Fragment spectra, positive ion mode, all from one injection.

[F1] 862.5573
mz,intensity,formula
862.5535,80,C48H81NO10P+ (precursor)
845.5250,62,
844.6006,5,
827.5229,22,C48H76O9P+
809.5201,4,
804.5494,4,
673.5216,6,
585.4890,72,
520.5076,6,C34H66NO2+
389.3057,2,
387.2867,13,C25H39O3+
385.2739,69,C25H37O3+
363.2878,100,C23H39O3+
361.2752,12,
299.2579,3,
264.2696,2,
Annotation: Composition C48H81NO10P+; not identified further. Class: Glycerophospholipids. (p = 1.00). It comes off at 296 s.

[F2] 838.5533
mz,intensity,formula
838.5560,100,C46H81NO10P+ (precursor)
821.5276,60,C46H78O10P+
803.5177,15,C46H76O9P+
785.5239,2,
785.4990,2,
780.5394,13,
778.4913,1,
653.5568,1,
649.5345,3,
649.5096,4,
622.4882,16,
621.5032,2,
621.4742,1,
561.4849,5,C36H65O4+
387.2899,43,C25H39O3+
385.2726,38,C25H37O3+
365.3045,3,C23H41O3+
363.2919,36,C26H37N+•
361.2744,23,C23H37O3+
359.2573,2,
339.2885,58,C21H39O3+
337.2738,44,C21H37O3+
269.2277,1,
184.0720,2,
Annotation: Composition C46H81NO10P+; not identified further. Class: Glycerophospholipids. (p = 0.92). It comes off at 303 s.

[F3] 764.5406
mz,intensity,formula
764.5387,83,C40H79NO10P+ (precursor)
747.5132,100,C40H76O10P+
729.5055,25,C40H74O9P+
711.4924,5,C40H72O8P+
706.5365,4,
623.4913,2,
575.4995,12,C37H67O4+
548.4730,9,
365.2983,2,
339.2879,87,C21H39O3+
337.2718,90,C21H37O3+
313.2721,94,C19H37O3+
311.2564,79,C19H35O3+
285.2411,3,
Annotation: Tentative composition C40H79NO10P+. It comes off at 306 s.

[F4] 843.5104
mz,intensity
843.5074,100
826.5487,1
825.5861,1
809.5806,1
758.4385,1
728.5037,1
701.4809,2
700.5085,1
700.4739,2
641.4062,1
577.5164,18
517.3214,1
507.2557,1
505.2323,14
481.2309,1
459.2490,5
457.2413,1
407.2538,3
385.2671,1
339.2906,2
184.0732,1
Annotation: Ion C46H77NaO10P+, likely [M+Na]+ of C46H77O10P; structure open. (p = 0.90). It comes off at 308 s.

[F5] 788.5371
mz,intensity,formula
788.5407,37,C42H79NO10P+ (precursor)
771.5145,16,C42H76O10P+
730.5258,7,
599.5014,100,C39H67O4+
361.2732,6,C23H37O3+
313.2735,6,C19H37O3+
Annotation: [M+NH4]+ of PG 36:4, C42H75O10P (rule-based lipid annotation). It comes off at 312 s.

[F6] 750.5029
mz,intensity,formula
750.5041,100,C40H74NNaO8P+ (precursor)
691.4279,12,C37H65NaO8P+
567.4360,11,
545.4551,2,
184.0736,2,
146.9806,1,C2H5NaO4P+
Annotation: Ion C40H74NNaO8P+, likely [M+Na]+ of C40H74NO8P; structure open. Class: Glycerophospholipids. (p = 0.98). It comes off at 314 s.

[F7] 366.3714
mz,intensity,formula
366.3721,100,C24H48NO+ (precursor)
349.3466,26,C24H45O+
331.3365,13,C24H43+
310.3105,1,C20H40NO+
296.2950,2,C19H38NO+
282.2780,2,C18H36NO+
268.2628,2,C17H34NO+
254.2479,1,C16H32NO+
240.2317,1,C15H30NO+
226.2153,2,C14H28NO+
163.1474,2,C12H19+
149.1321,3,C11H17+
135.1165,4,C10H15+
128.1076,1,C7H14NO+
125.0966,1,C8H13O+
123.1174,1,C9H15+
121.1013,3,C9H13+
114.0920,2,
111.1179,2,
109.1019,2,
97.1027,3,
95.0871,2,
83.0876,3,
81.0723,2,
71.0884,1,
69.0726,3,
57.0736,2,
55.0575,1,
Annotation: Composition C24H48NO+; not identified further. Class: Fatty Acyls. (p = 1.00). It comes off at 320 s.

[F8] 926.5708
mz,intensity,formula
926.5667,42,C49H85NO13P+ (precursor)
909.5927,2,
909.5475,15,C49H82O13P+
726.4974,6,
649.5175,100,
480.3990,7,
463.3773,12,C29H51O4+
445.3647,3,
429.3713,4,
326.2461,3,
Annotation: [M+NH4]+ of PI 40:7, C49H81O13P (rule-based lipid annotation). Only the total of carbons and double bonds is known. It comes off at 322 s.

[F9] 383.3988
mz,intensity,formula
383.3975,2,C24H51N2O+ (precursor)
366.3723,100,C24H48NO+
349.3450,16,
331.3348,6,
Annotation: Composition C24H51N2O+; not identified further. (p = 0.98). It comes off at 322 s.

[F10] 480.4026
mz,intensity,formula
480.4024,18,C29H54NO4+ (precursor)
463.3765,100,C29H51O4+
445.3653,52,C29H49O3+
427.3549,11,C29H47O2+
417.3725,6,C28H49O2+
403.3588,8,
399.3607,7,C28H47O+
385.3441,2,
177.0902,11,C11H13O2+
139.0760,2,
Annotation: Composition C29H54NO4+; not identified further. (p = 1.00). It comes off at 325 s.

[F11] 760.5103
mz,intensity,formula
760.5048,95,C40H75NO10P+ (precursor)
702.5129,5,
619.5130,2,
619.4633,4,
575.5011,100,C37H67O4+
184.0721,25,
Annotation: Fragments are those of a phosphatidylserine. Mass fits PS 34:2, C40H74NO10P, as [M+H]+. Sum composition; the individual chains are not resolved. It comes off at 334 s.

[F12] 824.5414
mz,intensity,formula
824.5527,100,
807.5869,1,
807.5313,34,
780.5402,4,
772.5360,1,
766.6119,2,
737.4340,1,
726.5687,2,C45H76NO6+
639.5311,33,
637.4818,1,
625.5190,35,C41H69O4+
608.5106,27,
607.5101,3,
567.2850,8,
566.2747,5,
526.2774,1,
496.3321,1,
386.2824,2,
385.2729,4,C25H37O3+
339.2902,4,C21H39O3+
325.2913,4,
324.3098,1,
324.2879,2,C20H38NO2+
280.2707,2,
279.2536,1,
184.0727,3,
103.0590,1,
102.0559,6,
Annotation: PS 39:5, C45H78NO10P, [M+H]+; phosphatidylserine by its class-specific fragments. Sum composition; the individual chains are not resolved. It comes off at 345 s.

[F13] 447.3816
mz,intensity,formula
447.3813,100,C29H51O3+ (precursor)
429.3715,39,C29H49O2+
405.3740,1,
401.3746,4,C28H49O+
383.3634,1,
205.1223,2,
191.1058,1,
181.0858,2,C10H13O3+
177.0882,1,
165.0901,32,C10H13O2+
163.1104,1,
163.0745,5,C10H11O2+
149.0923,1,
139.0719,1,
137.0951,1,
135.0802,6,C9H11O+
107.0856,1,
Annotation: Ion C29H51O3+, likely [M+H]+ of C29H50O3; structure open. Class: Prenol lipids. (p = 0.86). It comes off at 345 s.
Structure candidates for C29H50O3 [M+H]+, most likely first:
- Tocopherylquinone, CC1=C(C)C(=O)C(CCC(C)(O)CCCC(C)CCCC(C)CCCC(C)C)=C(C)C1=O 50%
- CC1=C(C)C(=O)C2(CCC(C)CCCC(C)CCCC(C)CCCC(C)C)OC2(C)C1=O 6%
- CC1=C(C)C2=C(CCC(C)(CCCC(C)CCCC(C)CCCC(C)C)O2)C(C)(O)C1=O 6%
- Cc1c(O)c(C)c2c(c1CO)OC(C)(CCCC(C)CCCC(C)CCCC(C)C)CC2 5%
- CC1=C(C)C(C)(O)C(=O)C2=C1OC(C)(CCCC(C)CCCC(C)CCCC(C)C)CC2 4%
- something else 29%

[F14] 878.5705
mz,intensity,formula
878.5690,31,C45H85NO13P+ (precursor)
861.5428,18,C45H82O13P+
706.5286,4,
601.5146,100,C39H69O4+
341.3032,3,
Annotation: Level 3: PI 36:3 | C45H81O13P | [M+NH4]+. Sum composition; the individual chains are not resolved. It comes off at 347 s.

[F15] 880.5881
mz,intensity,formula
880.5809,26,C45H87NO13P+ (precursor)
863.5594,16,C45H84O13P+
603.5307,100,C39H71O4+
Annotation: Ion C45H87NO13P+, likely [M+NH4]+ of C45H83O13P; structure open. (p = 1.00). It comes off at 355 s.

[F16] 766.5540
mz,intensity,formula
749.5295,10,C40H78O10P+
625.5051,9,C37H69O7+
577.5172,100,C37H69O4+
184.0718,8,
Annotation: PG 34:1, C40H77O10P, [M+NH4]+; phosphatidylglycerol (or its isomer BMP) by its class-specific fragments. It comes off at 356 s.

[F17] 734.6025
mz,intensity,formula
732.2014,9,
186.0767,34,
185.0749,59,
184.0719,100,C5H15NO4P+
124.9998,5,C2H6O4P+
86.0976,2,
Annotation: Level 3: PC O-33:0 | C41H84NO7P | [M+H]+. Only the total of carbons and double bonds is known. It comes off at 358 s.

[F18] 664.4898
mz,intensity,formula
664.4888,54,C35H71NO8P+ (precursor)
549.4832,13,
523.4699,100,C33H63O4+
Annotation: Fragments are those of a phosphatidylethanolamine. Mass fits PE 30:0, C35H70NO8P, as [M+H]+. Only the total of carbons and double bonds is known. It comes off at 363 s.

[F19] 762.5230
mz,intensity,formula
758.5751,2,
577.5157,100,C37H69O4+
187.0783,3,
186.0771,13,
185.0759,12,
184.0726,30,
Annotation: Level 3: PS 34:1 | C40H76NO10P | [M+H]+. Sum composition; the individual chains are not resolved. It comes off at 367 s.

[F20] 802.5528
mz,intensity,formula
802.5565,100,C43H81NO10P+ (precursor)
785.5509,5,
758.5616,2,
661.5192,4,
617.5455,23,C40H73O4+
603.5317,95,C39H71O4+
586.5229,4,
184.0731,3,
Annotation: Composition C43H81NO10P+; not identified further. Class: Glycerophospholipids. (p = 1.00). It comes off at 372 s.

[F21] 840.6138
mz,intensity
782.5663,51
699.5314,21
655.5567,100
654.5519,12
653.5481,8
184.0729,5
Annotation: Unknown. It comes off at 373 s.

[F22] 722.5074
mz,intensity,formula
722.5102,100,C41H73NO7P+ (precursor)
704.4967,3,C41H71NO6P+
581.4908,20,C39H65O3+
482.2650,5,C25H41NO6P+
438.2969,2,
364.2606,32,
359.2572,53,C23H35O3+
279.2682,2,C19H35O+
266.2831,2,C18H36N+
201.1637,1,
185.0762,2,
184.0730,5,C5H15NO4P+
Annotation: Composition C41H73NO7P+; not identified further. (p = 1.00). It comes off at 374 s.

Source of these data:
Sample origin: Homo sapiens
Study design: Glioblastoma stem-like cells (GSC 8-11) were transduced with lentiviral shRNA against ACADM (two hairpins) or a scrambled control to see how lipid levels change when ACADM is knocked down. Each sample was split into four replicates for lipidomics.
Genotype: scrambled shRNA control
Material: cultured cells
Strain: GSC 8-11
Study: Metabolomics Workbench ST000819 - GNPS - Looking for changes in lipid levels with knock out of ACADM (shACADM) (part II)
